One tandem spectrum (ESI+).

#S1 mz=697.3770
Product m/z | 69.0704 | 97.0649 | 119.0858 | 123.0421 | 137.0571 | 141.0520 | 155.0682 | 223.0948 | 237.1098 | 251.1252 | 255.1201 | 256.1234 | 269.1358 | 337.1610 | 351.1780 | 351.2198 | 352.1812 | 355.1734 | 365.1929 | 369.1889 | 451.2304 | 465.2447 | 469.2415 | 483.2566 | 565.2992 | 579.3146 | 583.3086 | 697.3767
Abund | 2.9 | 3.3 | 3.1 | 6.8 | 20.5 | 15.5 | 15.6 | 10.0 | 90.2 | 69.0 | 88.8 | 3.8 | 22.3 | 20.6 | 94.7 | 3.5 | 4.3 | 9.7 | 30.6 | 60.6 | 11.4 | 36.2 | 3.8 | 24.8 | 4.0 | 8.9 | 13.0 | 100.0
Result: Ion C34H58NaO13+, likely [M+Na]+ of C34H58O13; structure open. This ion alone may not settle the call. RT = 285 s.
Peak formulas, by exact mass: 697.3767 C34H58NaO13+ precursor; 565.2992 C28H46NaO10+; 465.2447 C23H38NaO8+; 365.1929 C18H30NaO6+; 351.1780 C17H28NaO6+; 337.1610 C16H26NaO6+; 269.1358 C12H22NaO5+; 255.1201 C11H20NaO5+; 251.1252 C12H20NaO4+; 237.1098 C11H18NaO4+; 223.0948 C10H16NaO4+; 155.0682 C6H12NaO3+; 141.0520 C5H10NaO3+; 137.0571 C6H10NaO2+; 123.0421 C5H8NaO2+

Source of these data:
Source given for the study: environmental samples
Acquired on: Q Exactive
Preparation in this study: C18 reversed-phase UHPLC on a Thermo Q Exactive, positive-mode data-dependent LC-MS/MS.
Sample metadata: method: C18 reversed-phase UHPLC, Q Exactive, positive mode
Title: EMP 500 Metabolomics
MassIVE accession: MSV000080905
